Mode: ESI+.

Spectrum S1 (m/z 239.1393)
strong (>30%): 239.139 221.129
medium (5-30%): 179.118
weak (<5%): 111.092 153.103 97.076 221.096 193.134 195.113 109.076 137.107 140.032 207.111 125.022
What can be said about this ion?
Composition C12H19N2O3+; not identified further. RT 3.5 min.
Fragment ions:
- 97.076: C5H9N2+ loss of C7H10O3
- 111.092: C6H11N2+ loss of C6H8O3
- 153.103: C8H13N2O+ loss of C4H6O2
- 179.118: C10H15N2O+ loss of C2H4O2
- 221.129: C12H17N2O2+ loss of H2O
- 239.139: C12H19N2O3+ precursor

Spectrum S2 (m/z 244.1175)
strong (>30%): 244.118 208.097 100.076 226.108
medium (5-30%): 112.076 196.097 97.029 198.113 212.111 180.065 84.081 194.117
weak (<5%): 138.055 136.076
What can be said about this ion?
Composition C11H18NO5+; not identified further. RT 3.6 min.
Ranked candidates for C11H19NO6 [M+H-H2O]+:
- 0.09 O=C1CCCCN1CC1(O)OC(CO)C(O)C1O (in silico)
- 0.04 O=C1CCCCN1CC1(O)OCC(O)C(O)C1O (in silico)
- 0.87 none of these
Fragment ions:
- 84.081: C5H10N+ loss of C6H8O5
- 97.029: C5H5O2+ loss of C6H13NO3
- 100.076: C5H10NO+ loss of C6H8O4
- 112.076: C6H10NO+ loss of C5H8O4
- 136.076: C8H10NO+ loss of C3H8O4
- 138.055: C7H8NO2+ loss of C4H10O3
- 180.065: C9H10NO3+ loss of C2H8O2
- 196.097: C10H14NO3+ loss of CH4O2
- 198.113: C10H16NO3+ loss of CH2O2
- 208.097: C11H14NO3+ loss of 2 H2O
- 226.108: C11H16NO4+ loss of H2O
- 244.118: C11H18NO5+ precursor

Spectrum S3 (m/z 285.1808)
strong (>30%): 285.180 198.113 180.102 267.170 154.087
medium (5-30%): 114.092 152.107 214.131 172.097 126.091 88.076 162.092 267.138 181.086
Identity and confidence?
Ion C14H25N2O4+, likely [M+H]+ of C14H24N2O4; structure open. RT 3.6 min.
Fragment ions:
- 88.076: C4H10NO+ loss of C10H15NO3
- 114.092: C6H12NO+ loss of C8H13NO3
- 126.091: C7H12NO+ loss of C7H13NO3
- 152.107: C9H14NO+ loss of C5H11NO3
- 154.087: C8H12NO2+ loss of C6H13NO2
- 172.097: C8H14NO3+ loss of C6H11NO
- 180.102: C10H14NO2+ loss of C4H11NO2
- 181.086: C10H13O3+ loss of C4H12N2O
- 198.113: C10H16NO3+ loss of C4H9NO
- 267.170: C14H23N2O3+ loss of H2O
- 285.180: C14H25N2O4+ precursor

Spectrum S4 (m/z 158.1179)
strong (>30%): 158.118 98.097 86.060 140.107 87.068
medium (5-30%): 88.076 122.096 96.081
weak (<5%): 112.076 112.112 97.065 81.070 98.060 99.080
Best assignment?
Composition C8H16NO2+; not identified further. RT 3.6 min.
Fragment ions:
- 86.060: C4H8NO+ loss of C4H8O
- 88.076: C4H10NO+ loss of C4H6O
- 96.081: C6H10N+ loss of C2H6O2
- 98.097: C6H12N+ loss of C2H4O2
- 122.096: C8H12N+ loss of 2 H2O
- 140.107: C8H14NO+ loss of H2O
- 158.118: C8H16NO2+ precursor

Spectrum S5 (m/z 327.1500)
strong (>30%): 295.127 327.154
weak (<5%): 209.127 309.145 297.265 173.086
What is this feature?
Not annotated. RT 3.7 min.

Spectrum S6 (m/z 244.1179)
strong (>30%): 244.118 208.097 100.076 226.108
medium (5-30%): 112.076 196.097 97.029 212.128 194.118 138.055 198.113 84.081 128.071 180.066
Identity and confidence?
Composition C11H18NO5+; not identified further. RT 3.7 min.
Ranked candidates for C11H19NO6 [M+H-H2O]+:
- 0.09 O=C1CCCCN1CC1(O)OC(CO)C(O)C1O (in silico)
- 0.04 O=C1CCCCN1CC1(O)OCC(O)C(O)C1O (in silico)
- 0.87 none of these
Fragment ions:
- 84.081: C5H10N+ loss of C6H8O5
- 97.029: C5H5O2+ loss of C6H13NO3
- 100.076: C5H10NO+ loss of C6H8O4
- 112.076: C6H10NO+ loss of C5H8O4
- 128.071: C6H10NO2+ loss of C5H8O3
- 138.055: C7H8NO2+ loss of C4H10O3
- 180.066: C9H10NO3+ loss of C2H8O2
- 196.097: C10H14NO3+ loss of CH4O2
- 198.113: C10H16NO3+ loss of CH2O2
- 208.097: C11H14NO3+ loss of 2 H2O
- 226.108: C11H16NO4+ loss of H2O
- 244.118: C11H18NO5+ precursor

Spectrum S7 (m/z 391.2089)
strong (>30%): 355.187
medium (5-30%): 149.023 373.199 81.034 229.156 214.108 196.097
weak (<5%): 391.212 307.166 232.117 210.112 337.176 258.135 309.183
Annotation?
Ion C17H31N2O8+, likely [M+H]+ of C17H30N2O8; structure open. Likely class: Carboxylic acids and derivatives. RT 3.7 min.
Ranked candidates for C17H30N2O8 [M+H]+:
- 0.11 CC(C)CC(NC(=O)C1CCCN1CC(=O)C(O)C(O)C(O)CO)C(=O)O (in silico)
- 0.03 CCC(C)C(NC(=O)C1CCCN1CC(=O)C(O)C(O)C(O)CO)C(=O)O (in silico)
- 0.86 none of these
Fragment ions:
- 81.034: C5H5O+
- 149.023: C8H5O3+
- 196.097: C10H14NO3+ loss of C7H17NO5
- 214.108: C10H16NO4+ loss of C7H15NO4
- 229.156: C11H21N2O3+ loss of C6H10O5
- 355.187: C17H27N2O6+ loss of 2 H2O
- 373.199: C17H29N2O7+ loss of H2O
- 391.212: C17H31N2O8+ precursor

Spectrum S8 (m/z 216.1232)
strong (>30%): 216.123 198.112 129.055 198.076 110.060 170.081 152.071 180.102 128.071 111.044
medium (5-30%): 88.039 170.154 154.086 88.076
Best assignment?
Ion C10H18NO4+, likely [M+H]+ of C10H17NO4; structure open. RT 3.7 min.
Fragment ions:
- 88.039: C3H6NO2+ loss of C7H12O2
- 88.076: C4H10NO+ loss of C6H8O3
- 110.060: C6H8NO+ loss of C4H10O3
- 111.044: C6H7O2+ loss of C4H11NO2
- 128.071: C6H10NO2+ loss of C4H8O2
- 129.055: C6H9O3+ loss of C4H9NO
- 152.071: C8H10NO2+ loss of C2H8O2
- 154.086: C8H12NO2+ loss of C2H6O2
- 170.081: C8H12NO3+ loss of C2H6O
- 180.102: C10H14NO2+ loss of 2 H2O
- 198.112: C10H16NO3+ loss of H2O
- 216.123: C10H18NO4+ precursor

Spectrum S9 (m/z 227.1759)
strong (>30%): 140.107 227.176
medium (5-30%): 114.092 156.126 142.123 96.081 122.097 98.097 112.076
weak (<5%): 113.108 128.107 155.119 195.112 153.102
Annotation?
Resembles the [M+H]+ spectrum of a known compound (CCCC(=O)NCCCCNC(C)=O, m/z 201.1598); the precursor differs by +C2H2. Formula C12H22N2O2, [M+H]+. The scaffold is a hypothesis. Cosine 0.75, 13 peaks. RT 3.6 min.
Fragment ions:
- 96.081: C6H10N+ loss of C6H13NO2
- 98.097: C6H12N+ loss of C6H11NO2
- 112.076: C6H10NO+ loss of C6H13NO
- 114.092: C6H12NO+ loss of C6H11NO
- 128.107: C7H14NO+ loss of C5H9NO
- 140.107: C8H14NO+ loss of C4H9NO
- 142.123: C8H16NO+ loss of C4H7NO
- 155.119: C8H15N2O+ loss of C4H8O
- 227.176: C12H23N2O2+ precursor

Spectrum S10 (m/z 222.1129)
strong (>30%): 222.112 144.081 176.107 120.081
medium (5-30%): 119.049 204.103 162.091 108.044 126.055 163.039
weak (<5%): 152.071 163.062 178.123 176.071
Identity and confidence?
Composition C12H16NO3+; not identified further. Likely class: Carboxylic acids and derivatives. RT 3.6 min.
Ranked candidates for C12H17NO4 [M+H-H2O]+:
- 0.18 CC(NC(Cc1ccccc1)C(=O)O)C(O)O
- 0.82 none of these
Fragment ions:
- 108.044: C6H6NO+ loss of C6H10O2
- 119.049: C8H7O+ loss of C4H9NO2
- 120.081: C8H10N+ loss of C4H6O3
- 126.055: C6H8NO2+ loss of C6H8O
- 144.081: C10H10N+ loss of C2H6O3
- 152.071: C8H10NO2+ loss of C4H6O
- 162.091: C10H12NO+ loss of C2H4O2
- 163.039: C9H7O3+ loss of C3H9N
- 176.071: C10H10NO2+ loss of C2H6O
- 176.107: C11H14NO+ loss of CH2O2
- 178.123: C11H16NO+ loss of CO2
- 204.103: C12H14NO2+ loss of H2O
- 222.112: C12H16NO3+ precursor

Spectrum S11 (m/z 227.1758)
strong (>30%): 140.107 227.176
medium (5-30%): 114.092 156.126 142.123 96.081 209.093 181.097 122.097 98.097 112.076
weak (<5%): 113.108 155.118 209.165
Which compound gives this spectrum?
Ion C12H23N2O2+, likely [M+H]+ of C12H22N2O2; structure open. RT 3.5 min.
Fragment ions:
- 96.081: C6H10N+ loss of C6H13NO2
- 98.097: C6H12N+ loss of C6H11NO2
- 112.076: C6H10NO+ loss of C6H13NO
- 113.108: C6H13N2+ loss of C6H10O2
- 114.092: C6H12NO+ loss of C6H11NO
- 122.097: C8H12N+ loss of C4H11NO2
- 140.107: C8H14NO+ loss of C4H9NO
- 142.123: C8H16NO+ loss of C4H7NO
- 227.176: C12H23N2O2+ precursor

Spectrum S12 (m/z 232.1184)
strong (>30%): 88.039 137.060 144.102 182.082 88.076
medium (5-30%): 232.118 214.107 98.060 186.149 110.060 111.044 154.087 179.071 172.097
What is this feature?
Composition C10H18NO5+; not identified further. RT 3.7 min.
Fragment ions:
- 88.039: C3H6NO2+ loss of C7H12O3
- 88.076: C4H10NO+ loss of C6H8O4
- 98.060: C5H8NO+ loss of C5H10O4
- 110.060: C6H8NO+ loss of C4H10O4
- 111.044: C6H7O2+ loss of C4H11NO3
- 137.060: C8H9O2+ loss of C2H9NO3
- 144.102: C7H14NO2+ loss of C3H4O3
- 154.087: C8H12NO2+ loss of C2H6O3
- 172.097: C8H14NO3+ loss of C2H4O2
- 179.071: C10H11O3+ loss of 2 H2O + NH3
- 182.082: C9H12NO3+ loss of CH6O2
- 214.107: C10H16NO4+ loss of H2O
- 232.118: C10H18NO5+ precursor

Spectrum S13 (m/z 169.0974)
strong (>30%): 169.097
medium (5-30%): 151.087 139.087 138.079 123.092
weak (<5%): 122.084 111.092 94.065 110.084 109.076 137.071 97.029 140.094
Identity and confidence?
Ion C8H13N2O2+, likely [M+H]+ of C8H12N2O2; structure open. Likely class: Diazines. RT 3.5 min.
Ranked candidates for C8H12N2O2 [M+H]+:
- 0.11 2-[5-(2-hydroxyethyl)pyrazin-2-yl]ethanol, OCCc1cnc(CCO)cn1
- 0.05 Cc1cnc(C(O)CO)c(C)n1 (in silico)
- 0.04 Cc1ncc(C(O)CO)c(C)n1 (in silico)
- 0.03 Cc1ncc(C(O)CO)nc1C (in silico)
- 0.77 none of these
Fragment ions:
- 94.065: C6H8N+ loss of C2H5NO2
- 109.076: C6H9N2+ loss of C2H4O2
- 111.092: C6H11N2+ loss of C2H2O2
- 122.084: C7H10N2+•
- 123.092: C7H11N2+ loss of CH2O2
- 138.079: C7H10N2O+•
- 139.087: C7H11N2O+ loss of CH2O
- 151.087: C8H11N2O+ loss of H2O
- 169.097: C8H13N2O2+ precursor

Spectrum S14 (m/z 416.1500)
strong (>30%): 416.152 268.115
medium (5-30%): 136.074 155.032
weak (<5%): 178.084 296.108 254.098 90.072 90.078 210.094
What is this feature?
No annotation. RT 3.7 min.

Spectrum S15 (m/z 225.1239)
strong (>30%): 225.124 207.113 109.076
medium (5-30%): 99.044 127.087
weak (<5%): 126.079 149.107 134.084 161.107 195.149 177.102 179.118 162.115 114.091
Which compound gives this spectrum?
Ion C11H17N2O3+, likely [M+H]+ of C11H16N2O3; structure open. RT 3.7 min.
Fragment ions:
- 99.044: C5H7O2+ loss of C6H10N2O
- 109.076: C6H9N2+ loss of C5H8O3
- 114.091: C6H12NO+ loss of C5H5NO2
- 127.087: C6H11N2O+ loss of C5H6O2
- 134.084: C8H10N2+•
- 149.107: C9H13N2+ loss of C2H4O3
- 161.107: C10H13N2+ loss of CH2O2 + H2O
- 177.102: C10H13N2O+ loss of CH4O2
- 179.118: C10H15N2O+ loss of CH2O2
- 207.113: C11H15N2O2+ loss of H2O
- 225.124: C11H17N2O3+ precursor

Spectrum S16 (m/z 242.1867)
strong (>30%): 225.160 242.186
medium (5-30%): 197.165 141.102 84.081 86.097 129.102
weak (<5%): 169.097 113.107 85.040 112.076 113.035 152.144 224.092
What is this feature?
Ion C12H24N3O2+, likely [M+H]+ of C12H23N3O2; structure open. RT 3.6 min.
Ranked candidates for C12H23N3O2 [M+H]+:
- 0.40 3-(4-aminobutyl)-6-(2-methylpropyl)piperazine-2,5-dione, CC(C)CC1NC(=O)C(CCCCN)NC1=O
- 0.10 3-(4-aminobutyl)-6-[(2S)-butan-2-yl]piperazine-2,5-dione, CCC(C)C1NC(=O)C(CCCCN)NC1=O (in silico)
- 0.50 none of these
Fragment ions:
- 84.081: C5H10N+ loss of C7H14N2O2
- 85.040: C3H5N2O+ loss of C9H19NO
- 86.097: C5H12N+ loss of C7H12N2O2
- 112.076: C6H10NO+ loss of C6H14N2O
- 113.107: C6H13N2+ loss of C6H11NO2
- 129.102: C6H13N2O+ loss of C6H11NO
- 141.102: C7H13N2O+ loss of C5H11NO
- 169.097: C8H13N2O2+ loss of C4H11N
- 197.165: C11H21N2O+ loss of CH3NO
- 225.160: C12H21N2O2+ loss of NH3
- 242.186: C12H24N3O2+ precursor

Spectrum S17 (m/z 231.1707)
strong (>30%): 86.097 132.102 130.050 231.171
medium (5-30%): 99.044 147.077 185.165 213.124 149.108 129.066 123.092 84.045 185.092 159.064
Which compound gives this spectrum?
Ion C11H23N2O3+, likely [M+H]+ of C11H22N2O3; structure open. Likely class: Carboxylic acids and derivatives. RT 3.6 min.
Ranked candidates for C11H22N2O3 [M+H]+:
- 0.09 2-(5-aminopentanoylamino)-4-methylpentanoic acid, CC(C)CC(NC(=O)CCCCN)C(=O)O
- 0.05 Valylleucine, CC(C)CC(NC(=O)C(N)C(C)C)C(=O)O
- 0.04 ValylIsoleucine, CCC(C)C(NC(=O)C(N)C(C)C)C(=O)O
- 0.82 none of these
Fragment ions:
- 84.045: C4H6NO+ loss of C7H17NO2
- 86.097: C5H12N+ loss of C6H11NO3
- 99.044: C5H7O2+ loss of C6H16N2O
- 123.092: C7H11N2+ loss of C4H12O3
- 129.066: C5H9N2O2+ loss of C6H14O
- 130.050: C5H8NO3+ loss of C6H15N
- 132.102: C6H14NO2+ loss of C5H9NO
- 147.077: C5H11N2O3+ loss of C6H12
- 149.108: C9H13N2+ loss of C2H10O3
- 185.165: C10H21N2O+ loss of CH2O2
- 231.171: C11H23N2O3+ precursor

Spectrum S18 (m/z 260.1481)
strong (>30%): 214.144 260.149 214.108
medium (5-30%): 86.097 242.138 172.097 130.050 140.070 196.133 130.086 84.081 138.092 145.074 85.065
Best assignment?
Best ion formula, uncertain: C12H22NO5+. Likely class: Carboxylic acids and derivatives. RT 3.7 min.
Fragment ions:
- 84.081: C5H10N+ loss of C7H12O5
- 85.065: C5H9O+ loss of C7H13NO4
- 86.097: C5H12N+ loss of C7H10O5
- 130.050: C5H8NO3+ loss of C7H14O2
- 130.086: C6H12NO2+ loss of C6H10O3
- 138.092: C8H12NO+ loss of C4H10O4
- 140.070: C7H10NO2+ loss of C5H12O3
- 172.097: C8H14NO3+ loss of C4H8O2
- 196.133: C11H18NO2+ loss of CH2O2 + H2O
- 214.108: C10H16NO4+ loss of C2H6O
- 214.144: C11H20NO3+ loss of CH2O2
- 242.138: C12H20NO4+ loss of H2O
- 260.149: C12H22NO5+ precursor

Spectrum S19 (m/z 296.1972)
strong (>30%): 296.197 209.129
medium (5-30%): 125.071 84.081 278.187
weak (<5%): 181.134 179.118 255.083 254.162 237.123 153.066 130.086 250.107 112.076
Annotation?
Ion C15H26N3O3+, likely [M+H]+ of C15H25N3O3; structure open. RT 3.6 min.
Fragment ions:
- 84.081: C5H10N+
- 125.071: C6H9N2O+ loss of C9H17NO2
- 179.118: C10H15N2O+ loss of C5H11NO2
- 181.134: C10H17N2O+ loss of C5H9NO2
- 209.129: C11H17N2O2+ loss of C4H9NO
- 278.187: C15H24N3O2+ loss of H2O
- 296.197: C15H26N3O3+ precursor

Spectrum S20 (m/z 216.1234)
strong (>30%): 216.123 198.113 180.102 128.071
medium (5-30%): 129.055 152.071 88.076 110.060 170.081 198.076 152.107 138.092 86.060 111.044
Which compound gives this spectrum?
Composition C10H18NO4+; not identified further. RT 3.5 min.
Fragment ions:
- 86.060: C4H8NO+ loss of C6H10O3
- 88.076: C4H10NO+ loss of C6H8O3
- 110.060: C6H8NO+ loss of C4H10O3
- 111.044: C6H7O2+ loss of C4H11NO2
- 128.071: C6H10NO2+ loss of C4H8O2
- 129.055: C6H9O3+ loss of C4H9NO
- 138.092: C8H12NO+ loss of C2H6O3
- 152.071: C8H10NO2+ loss of C2H8O2
- 152.107: C9H14NO+ loss of CH2O2 + H2O
- 170.081: C8H12NO3+ loss of C2H6O
- 180.102: C10H14NO2+ loss of 2 H2O
- 198.113: C10H16NO3+ loss of H2O
- 216.123: C10H18NO4+ precursor

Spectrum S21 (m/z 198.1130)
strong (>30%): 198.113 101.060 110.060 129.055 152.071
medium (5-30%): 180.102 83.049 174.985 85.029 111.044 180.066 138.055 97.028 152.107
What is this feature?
Composition C10H16NO3+; not identified further. RT 3.7 min.
Fragment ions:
- 83.049: C5H7O+ loss of C5H9NO2
- 85.029: C4H5O2+ loss of C6H11NO
- 97.028: C5H5O2+ loss of C5H11NO
- 101.060: C5H9O2+ loss of C5H7NO
- 110.060: C6H8NO+ loss of C4H8O2
- 111.044: C6H7O2+ loss of C4H9NO
- 129.055: C6H9O3+ loss of C4H7N
- 138.055: C7H8NO2+ loss of C3H8O
- 152.071: C8H10NO2+ loss of C2H6O
- 152.107: C9H14NO+ loss of CH2O2
- 180.102: C10H14NO2+ loss of H2O
- 198.113: C10H16NO3+ precursor

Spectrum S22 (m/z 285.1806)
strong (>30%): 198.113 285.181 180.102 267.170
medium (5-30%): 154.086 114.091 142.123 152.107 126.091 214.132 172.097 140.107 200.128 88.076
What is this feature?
Ion C14H25N2O4+, likely [M+H]+ of C14H24N2O4; structure open. RT 3.7 min.
Fragment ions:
- 88.076: C4H10NO+ loss of C10H15NO3
- 114.091: C6H12NO+ loss of C8H13NO3
- 126.091: C7H12NO+ loss of C7H13NO3
- 140.107: C8H14NO+ loss of C6H11NO3
- 142.123: C8H16NO+ loss of C6H9NO3
- 152.107: C9H14NO+ loss of C5H11NO3
- 154.086: C8H12NO2+ loss of C6H13NO2
- 172.097: C8H14NO3+ loss of C6H11NO
- 180.102: C10H14NO2+ loss of C4H11NO2
- 198.113: C10H16NO3+ loss of C4H9NO
- 200.128: C10H18NO3+ loss of C4H7NO
- 267.170: C14H23N2O3+ loss of H2O
- 285.181: C14H25N2O4+ precursor

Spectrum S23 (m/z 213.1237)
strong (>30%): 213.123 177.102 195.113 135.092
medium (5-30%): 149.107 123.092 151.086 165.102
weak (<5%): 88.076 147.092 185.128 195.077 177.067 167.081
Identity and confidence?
Composition C10H17N2O3+; not identified further. Likely class: Diazines. RT 3.7 min.
Fragment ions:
- 88.076: C4H10NO+ loss of C6H7NO2
- 123.092: C7H11N2+ loss of C3H6O3
- 135.092: C8H11N2+ loss of C2H6O3
- 147.092: C9H11N2+ loss of CH6O3
- 149.107: C9H13N2+ loss of CH2O2 + H2O
- 151.086: C8H11N2O+ loss of C2H6O2
- 165.102: C9H13N2O+ loss of CH4O2
- 167.081: C8H11N2O2+ loss of C2H6O
- 177.102: C10H13N2O+ loss of 2 H2O
- 185.128: C9H17N2O2+ loss of CO
- 195.113: C10H15N2O2+ loss of H2O
- 213.123: C10H17N2O3+ precursor

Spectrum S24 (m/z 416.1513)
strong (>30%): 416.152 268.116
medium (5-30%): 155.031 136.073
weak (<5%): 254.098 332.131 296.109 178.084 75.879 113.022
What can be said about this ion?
Unassigned. RT 3.7 min.

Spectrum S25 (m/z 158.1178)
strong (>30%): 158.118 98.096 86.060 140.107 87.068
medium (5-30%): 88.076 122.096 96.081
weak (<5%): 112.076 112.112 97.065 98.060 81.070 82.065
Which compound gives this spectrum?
Ion C8H16NO2+, likely [M+H]+ of C8H15NO2; structure open. RT 3.7 min.
Fragment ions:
- 86.060: C4H8NO+ loss of C4H8O
- 88.076: C4H10NO+ loss of C4H6O
- 96.081: C6H10N+ loss of C2H6O2
- 98.096: C6H12N+ loss of C2H4O2
- 122.096: C8H12N+ loss of 2 H2O
- 140.107: C8H14NO+ loss of H2O
- 158.118: C8H16NO2+ precursor

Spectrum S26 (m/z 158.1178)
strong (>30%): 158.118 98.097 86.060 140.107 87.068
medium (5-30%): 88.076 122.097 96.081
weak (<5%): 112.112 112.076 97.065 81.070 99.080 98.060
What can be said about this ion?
Composition C8H16NO2+; not identified further. RT 3.5 min.
Fragment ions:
- 86.060: C4H8NO+ loss of C4H8O
- 88.076: C4H10NO+ loss of C4H6O
- 96.081: C6H10N+ loss of C2H6O2
- 98.097: C6H12N+ loss of C2H4O2
- 122.097: C8H12N+ loss of 2 H2O
- 140.107: C8H14NO+ loss of H2O
- 158.118: C8H16NO2+ precursor

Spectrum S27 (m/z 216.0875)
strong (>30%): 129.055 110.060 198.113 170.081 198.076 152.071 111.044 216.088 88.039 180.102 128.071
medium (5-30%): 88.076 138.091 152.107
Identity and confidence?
Composition C9H14NO5+; not identified further. Possibly formed in the source. RT 3.5 min.
Fragment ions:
- 88.039: C3H6NO2+ loss of C6H8O3
- 88.076: C4H10NO+ loss of C5H4O4
- 110.060: C6H8NO+ loss of C3H6O4
- 111.044: C6H7O2+ loss of C3H7NO3
- 128.071: C6H10NO2+ loss of C3H4O3
- 129.055: C6H9O3+ loss of C3H5NO2
- 138.091: C8H12NO+ loss of CH2O4
- 152.071: C8H10NO2+ loss of CH2O2 + H2O
- 170.081: C8H12NO3+ loss of CH2O2
- 198.076: C9H12NO4+ loss of H2O
- 216.088: C9H14NO5+ precursor

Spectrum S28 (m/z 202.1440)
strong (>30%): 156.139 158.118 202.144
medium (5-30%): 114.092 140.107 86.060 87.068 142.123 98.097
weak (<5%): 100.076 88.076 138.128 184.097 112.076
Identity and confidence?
Ion C10H20NO3+, likely [M+H]+ of C10H19NO3; structure open. Likely class: Carboxylic acids and derivatives. RT 3.6 min.
Ranked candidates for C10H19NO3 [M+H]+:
- 0.13 CC(=O)C(C)NC(CC(C)C)C(=O)O (in silico)
- 0.87 none of these
Fragment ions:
- 86.060: C4H8NO+ loss of C6H12O2
- 88.076: C4H10NO+ loss of C6H10O2
- 98.097: C6H12N+ loss of C4H8O3
- 100.076: C5H10NO+ loss of C5H10O2
- 112.076: C6H10NO+ loss of C4H10O2
- 114.092: C6H12NO+ loss of C4H8O2
- 138.128: C9H16N+ loss of CH2O2 + H2O
- 140.107: C8H14NO+ loss of C2H6O2
- 142.123: C8H16NO+ loss of C2H4O2
- 156.139: C9H18NO+ loss of CH2O2
- 158.118: C8H16NO2+ loss of C2H4O
- 202.144: C10H20NO3+ precursor

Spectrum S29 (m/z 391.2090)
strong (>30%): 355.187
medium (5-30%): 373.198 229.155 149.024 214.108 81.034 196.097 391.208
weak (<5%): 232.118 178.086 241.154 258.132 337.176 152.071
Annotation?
Ion C17H31N2O8+, likely [M+H]+ of C17H30N2O8; structure open. Likely class: Carboxylic acids and derivatives. RT 3.5 min.
Ranked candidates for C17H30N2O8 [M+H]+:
- 0.11 CC(C)CC(NC(=O)C1CCCN1CC(=O)C(O)C(O)C(O)CO)C(=O)O (in silico)
- 0.03 CCC(C)C(NC(=O)C1CCCN1CC(=O)C(O)C(O)C(O)CO)C(=O)O (in silico)
- 0.86 none of these
Fragment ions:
- 81.034: C5H5O+
- 149.024: C8H5O3+
- 196.097: C10H14NO3+ loss of C7H17NO5
- 214.108: C10H16NO4+ loss of C7H15NO4
- 229.155: C11H21N2O3+ loss of C6H10O5
- 232.118: C10H18NO5+ loss of C7H13NO3
- 355.187: C17H27N2O6+ loss of 2 H2O
- 373.198: C17H29N2O7+ loss of H2O
- 391.208: C17H31N2O8+ precursor

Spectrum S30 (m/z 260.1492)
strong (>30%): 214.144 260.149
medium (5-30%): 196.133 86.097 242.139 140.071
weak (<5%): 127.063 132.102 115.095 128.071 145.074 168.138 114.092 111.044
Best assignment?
Ion C12H22NO5+, likely [M+H]+ of C12H21NO5; structure open. Likely class: Carboxylic acids and derivatives. RT 3.5 min.
Fragment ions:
- 86.097: C5H12N+ loss of C7H10O5
- 132.102: C6H14NO2+ loss of C6H8O3
- 140.071: C7H10NO2+ loss of C5H12O3
- 196.133: C11H18NO2+ loss of CH2O2 + H2O
- 214.144: C11H20NO3+ loss of CH2O2
- 242.139: C12H20NO4+ loss of H2O
- 260.149: C12H22NO5+ precursor

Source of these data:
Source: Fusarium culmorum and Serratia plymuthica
Instrument: Q-Exactive
Preparation in this study: Extracts from PDA agar plates; untargeted LC-MS/MS on a Q-Exactive.
Sample: treatment: co-culture interaction zone; medium: PDA agar
Study: Fusarium - Serratia Interaction
